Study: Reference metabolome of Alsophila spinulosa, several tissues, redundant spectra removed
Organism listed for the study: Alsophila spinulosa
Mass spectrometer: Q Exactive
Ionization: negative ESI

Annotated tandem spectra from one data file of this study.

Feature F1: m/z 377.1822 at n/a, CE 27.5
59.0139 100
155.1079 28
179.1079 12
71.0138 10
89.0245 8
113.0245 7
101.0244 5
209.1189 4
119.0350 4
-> The ion is C17H29O9-.
Peaks: 59.0139 = C2H3O2-; 71.0138 = C3H3O2-; 89.0245 = C3H5O3-; 101.0244 = C4H5O3-; 113.0245 = C5H5O3-; 119.0350 = C4H7O4-; 155.1079 = C9H15O2-; 179.1079 = C11H15O2-; 209.1189 = C12H17O3-

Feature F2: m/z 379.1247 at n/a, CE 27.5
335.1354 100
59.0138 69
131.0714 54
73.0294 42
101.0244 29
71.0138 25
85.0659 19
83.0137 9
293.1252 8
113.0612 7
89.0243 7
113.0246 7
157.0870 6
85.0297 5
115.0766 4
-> Likely formula C15H24O11 ([M-H]-, ion C15H23O11-).
Peaks: 59.0138 = C2H3O2-; 71.0138 = C3H3O2-; 73.0294 = C3H5O2-; 83.0137 = C4H3O2-; 85.0297 = C4H5O2-; 85.0659 = C5H9O-; 89.0243 = C3H5O3-; 101.0244 = C4H5O3-; 113.0246 = C5H5O3-; 113.0612 = C6H9O2-; 115.0766 = C6H11O2-; 131.0714 = C6H11O3-; 157.0870 = C8H13O3-; 293.1252 = C12H21O8- loss of C3H2O3; 335.1354 = C14H23O9- loss of CO2

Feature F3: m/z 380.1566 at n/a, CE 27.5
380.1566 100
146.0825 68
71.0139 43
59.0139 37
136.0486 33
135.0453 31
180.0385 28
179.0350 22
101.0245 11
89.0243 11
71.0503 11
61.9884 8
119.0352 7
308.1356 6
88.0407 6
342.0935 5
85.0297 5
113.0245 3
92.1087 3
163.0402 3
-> The ion is C15H26NO10-.
Peaks: 59.0139 = C2H3O2-; 71.0139 = C3H3O2-; 71.0503 = C4H7O-; 85.0297 = C4H5O2-; 88.0407 = C3H6NO2-; 89.0243 = C3H5O3-; 101.0245 = C4H5O3-; 113.0245 = C5H5O3-; 119.0352 = C4H7O4-; 135.0453 = C8H7O2-; 146.0825 = C6H12NO3-; 163.0402 = C9H7O3-; 179.0350 = C9H7O4-; 308.1356 = C12H22NO8- loss of C3H4O2; 380.1566 = precursor

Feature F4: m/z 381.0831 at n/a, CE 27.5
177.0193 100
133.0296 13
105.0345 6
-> Likely formula C17H18O10 ([M-H]-, ion C17H17O10-).
Candidates for C17H18O10 [M-H]-, with the chance of each: CC(=O)OCC1OC(Oc2cc3oc(=O)ccc3cc2O)C(O)C(O)C1O (in silico), p=0.09; CC(=O)OCC1OC(Oc2c(O)ccc3ccc(=O)oc23)C(O)C(O)C1O, p=0.04; none of these, p=0.87
Peaks: 105.0345 = C7H5O-; 133.0296 = C8H5O2-; 177.0193 = C9H5O4-

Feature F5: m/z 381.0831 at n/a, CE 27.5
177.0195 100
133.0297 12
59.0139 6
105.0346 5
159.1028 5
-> Likely formula C17H18O10 ([M-H]-, ion C17H17O10-).
Candidates for C17H18O10 [M-H]-, with the chance of each: CC(=O)OCC1OC(Oc2cc3oc(=O)ccc3cc2O)C(O)C(O)C1O (in silico), p=0.09; CC(=O)OCC1OC(Oc2c(O)ccc3ccc(=O)oc23)C(O)C(O)C1O, p=0.04; none of these, p=0.87
Peaks: 59.0139 = C2H3O2-; 105.0346 = C7H5O-; 133.0297 = C8H5O2-; 177.0195 = C9H5O4-

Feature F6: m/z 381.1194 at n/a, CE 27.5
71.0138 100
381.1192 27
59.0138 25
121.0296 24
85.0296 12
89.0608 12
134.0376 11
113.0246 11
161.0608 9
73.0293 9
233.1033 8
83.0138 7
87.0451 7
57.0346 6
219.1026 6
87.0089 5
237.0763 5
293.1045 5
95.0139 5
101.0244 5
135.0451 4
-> Likely formula C18H22O9 ([M-H]-, ion C18H21O9-).
Peaks: 57.0346 = C3H5O-; 59.0138 = C2H3O2-; 71.0138 = C3H3O2-; 73.0293 = C3H5O2-; 83.0138 = C4H3O2-; 85.0296 = C4H5O2-; 87.0089 = C3H3O3-; 87.0451 = C4H7O2-; 89.0608 = C4H9O2-; 95.0139 = C5H3O2-; 101.0244 = C4H5O3-; 113.0246 = C5H5O3-; 121.0296 = C7H5O2-; 134.0376 = C8H6O2-•; 135.0451 = C8H7O2-; 161.0608 = C10H9O2-; 219.1026 = C13H15O3-; 233.1033 = C10H17O6-; 237.0763 = C12H13O5-; 381.1192 = precursor

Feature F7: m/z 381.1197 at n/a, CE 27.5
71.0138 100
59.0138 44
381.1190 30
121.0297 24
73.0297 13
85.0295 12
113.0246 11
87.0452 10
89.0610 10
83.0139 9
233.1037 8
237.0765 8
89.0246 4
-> Likely formula C18H22O9 ([M-H]-, ion C18H21O9-).
Peaks: 59.0138 = C2H3O2-; 71.0138 = C3H3O2-; 73.0297 = C3H5O2-; 83.0139 = C4H3O2-; 85.0295 = C4H5O2-; 87.0452 = C4H7O2-; 89.0246 = C3H5O3-; 89.0610 = C4H9O2-; 113.0246 = C5H5O3-; 121.0297 = C7H5O2-; 233.1037 = C10H17O6-; 237.0765 = C12H13O5-; 381.1190 = precursor

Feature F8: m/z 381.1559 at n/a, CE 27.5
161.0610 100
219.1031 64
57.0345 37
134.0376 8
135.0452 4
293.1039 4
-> Best ion formula, uncertain: C19H25O8-.
Peaks: 57.0345 = C3H5O-; 135.0452 = C8H7O2-; 161.0610 = C10H9O2-; 219.1031 = C13H15O3-; 293.1039 = C15H17O6- loss of C4H8O2

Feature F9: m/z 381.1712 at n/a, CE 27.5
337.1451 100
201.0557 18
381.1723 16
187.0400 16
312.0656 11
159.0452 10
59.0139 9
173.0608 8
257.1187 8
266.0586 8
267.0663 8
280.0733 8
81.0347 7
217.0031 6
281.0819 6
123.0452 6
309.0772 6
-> Likely formula C23H26O5 ([M-H]-, ion C23H25O5-).
Peaks: 59.0139 = C2H3O2-; 81.0347 = C5H5O-; 123.0452 = C7H7O2-; 159.0452 = C10H7O2-; 173.0608 = C11H9O2-; 187.0400 = C11H7O3-; 201.0557 = C12H9O3-; 257.1187 = C16H17O3-; 267.0663 = C16H11O4-; 281.0819 = C17H13O4-; 309.0772 = C18H13O5- loss of C5H12; 337.1451 = C21H21O4- loss of C2H4O; 381.1723 = precursor

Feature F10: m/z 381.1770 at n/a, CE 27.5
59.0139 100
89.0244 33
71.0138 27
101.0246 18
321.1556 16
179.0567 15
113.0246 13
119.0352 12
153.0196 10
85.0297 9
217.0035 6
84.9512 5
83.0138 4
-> The ion is C16H29O10-.
Peaks: 59.0139 = C2H3O2-; 71.0138 = C3H3O2-; 83.0138 = C4H3O2-; 85.0297 = C4H5O2-; 89.0244 = C3H5O3-; 101.0246 = C4H5O3-; 113.0246 = C5H5O3-; 119.0352 = C4H7O4-; 153.0196 = C7H5O4-; 179.0567 = C6H11O6-; 321.1556 = C14H25O8- loss of C2H4O2

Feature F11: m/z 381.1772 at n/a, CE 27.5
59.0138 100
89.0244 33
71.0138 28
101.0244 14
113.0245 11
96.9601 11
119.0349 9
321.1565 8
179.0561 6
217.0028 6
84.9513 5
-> Likely formula C16H30O10 ([M-H]-, ion C16H29O10-).
Peaks: 59.0138 = C2H3O2-; 71.0138 = C3H3O2-; 89.0244 = C3H5O3-; 101.0244 = C4H5O3-; 113.0245 = C5H5O3-; 119.0349 = C4H7O4-; 179.0561 = C6H11O6-; 321.1565 = C14H25O8- loss of C2H4O2

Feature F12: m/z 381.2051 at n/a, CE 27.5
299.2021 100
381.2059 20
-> No confident match or formula.

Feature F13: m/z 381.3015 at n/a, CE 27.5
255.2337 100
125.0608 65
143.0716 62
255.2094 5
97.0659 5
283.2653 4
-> The ion is C23H41O4-. Class: Fatty Acyls.
Peaks: 97.0659 = C6H9O-; 125.0608 = C7H9O2-; 143.0716 = C7H11O3-; 255.2337 = C16H31O2-; 283.2653 = C18H35O2- loss of C5H6O2

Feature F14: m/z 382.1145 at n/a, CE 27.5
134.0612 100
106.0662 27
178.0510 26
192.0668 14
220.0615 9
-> Likely formula C17H21NO9 ([M-H]-, ion C17H20NO9-).
Peaks: 106.0662 = C7H8N-; 134.0612 = C8H8NO-; 178.0510 = C9H8NO3-; 192.0668 = C10H10NO3-; 220.0615 = C11H10NO4-

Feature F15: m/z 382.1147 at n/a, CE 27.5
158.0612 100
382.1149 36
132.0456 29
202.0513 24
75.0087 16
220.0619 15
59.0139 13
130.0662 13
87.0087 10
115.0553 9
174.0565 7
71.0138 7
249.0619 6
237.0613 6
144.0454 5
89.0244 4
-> Likely formula C17H21NO9 ([M-H]-, ion C17H20NO9-).
Candidates for C17H21NO9 [M-H]-, with the chance of each: O=C(O)C(Cc1c[nH]c2ccc(O)cc12)OC1OC(CO)C(O)C(O)C1O (in silico), p=0.09; O=C(O)C(CC1C(=O)Nc2ccccc21)OC1OC(CO)C(O)C(O)C1O (in silico), p=0.03; none of these, p=0.88
Peaks: 59.0139 = C2H3O2-; 71.0138 = C3H3O2-; 75.0087 = C2H3O3-; 87.0087 = C3H3O3-; 89.0244 = C3H5O3-; 115.0553 = C9H7-; 130.0662 = C9H8N-; 132.0456 = C8H6NO-; 144.0454 = C9H6NO-; 158.0612 = C10H8NO-; 174.0565 = C10H8NO2-; 202.0513 = C11H8NO3-; 220.0619 = C11H10NO4-; 237.0613 = C8H13O8-; 249.0619 = C9H13O8-; 382.1149 = precursor

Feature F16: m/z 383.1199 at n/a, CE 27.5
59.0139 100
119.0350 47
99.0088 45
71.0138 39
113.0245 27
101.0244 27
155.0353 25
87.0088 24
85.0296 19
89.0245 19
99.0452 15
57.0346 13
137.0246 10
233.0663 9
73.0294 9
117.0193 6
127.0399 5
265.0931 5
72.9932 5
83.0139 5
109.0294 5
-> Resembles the [M-H]- spectrum of Lactobionic acid (O=C(O)C(O)C(O)C(OC1OC(CO)C(O)C(O)C1O)C(O)CO, m/z 357.1038); the precursor differs by +C2H2. That gives C14H24O12 ([M-H]-). Most simply C2H2 more (two carbons and a double bond), position undetermined. Treat the relationship as a lead only.
Peaks: 57.0346 = C3H5O-; 59.0139 = C2H3O2-; 71.0138 = C3H3O2-; 72.9932 = C2HO3-; 73.0294 = C3H5O2-; 83.0139 = C4H3O2-; 85.0296 = C4H5O2-; 87.0088 = C3H3O3-; 89.0245 = C3H5O3-; 99.0088 = C4H3O3-; 99.0452 = C5H7O2-; 101.0244 = C4H5O3-; 109.0294 = C6H5O2-; 113.0245 = C5H5O3-; 119.0350 = C4H7O4-; 127.0399 = C6H7O3-; 137.0246 = C7H5O3-; 155.0353 = C7H7O4-

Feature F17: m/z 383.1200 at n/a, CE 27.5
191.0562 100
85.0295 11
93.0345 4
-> The ion is C14H23O12-.
Peaks: 85.0295 = C4H5O2-; 93.0345 = C6H5O-; 191.0562 = C7H11O6-

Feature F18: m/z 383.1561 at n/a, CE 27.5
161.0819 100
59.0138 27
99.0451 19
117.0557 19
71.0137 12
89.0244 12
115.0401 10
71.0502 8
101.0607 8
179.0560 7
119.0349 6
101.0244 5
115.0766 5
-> The ion is C15H27O11-.
Peaks: 59.0138 = C2H3O2-; 71.0137 = C3H3O2-; 71.0502 = C4H7O-; 89.0244 = C3H5O3-; 99.0451 = C5H7O2-; 101.0244 = C4H5O3-; 101.0607 = C5H9O2-; 115.0401 = C5H7O3-; 115.0766 = C6H11O2-; 117.0557 = C5H9O3-; 119.0349 = C4H7O4-; 161.0819 = C7H13O4-; 179.0560 = C6H11O6-

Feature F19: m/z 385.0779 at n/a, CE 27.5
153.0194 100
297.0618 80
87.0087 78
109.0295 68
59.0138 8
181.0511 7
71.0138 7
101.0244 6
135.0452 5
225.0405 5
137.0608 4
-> The ion is C16H17O11-.
Peaks: 59.0138 = C2H3O2-; 71.0138 = C3H3O2-; 87.0087 = C3H3O3-; 101.0244 = C4H5O3-; 109.0295 = C6H5O2-; 135.0452 = C8H7O2-; 137.0608 = C8H9O2-; 153.0194 = C7H5O4-; 181.0511 = C9H9O4-; 225.0405 = C10H9O6-; 297.0618 = C13H13O8- loss of C3H4O3

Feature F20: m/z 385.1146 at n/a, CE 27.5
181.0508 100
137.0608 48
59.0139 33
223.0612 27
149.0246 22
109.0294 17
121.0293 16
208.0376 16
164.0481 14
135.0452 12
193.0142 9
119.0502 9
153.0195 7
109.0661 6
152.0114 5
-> Likely formula C17H22O10 ([M-H]-, ion C17H21O10-).
Peaks: 59.0139 = C2H3O2-; 109.0294 = C6H5O2-; 109.0661 = C7H9O-; 119.0502 = C8H7O-; 121.0293 = C7H5O2-; 135.0452 = C8H7O2-; 137.0608 = C8H9O2-; 149.0246 = C8H5O3-; 153.0195 = C7H5O4-; 164.0481 = C9H8O3-•; 181.0508 = C9H9O4-; 193.0142 = C9H5O5-; 208.0376 = C10H8O5-•; 223.0612 = C11H11O5-
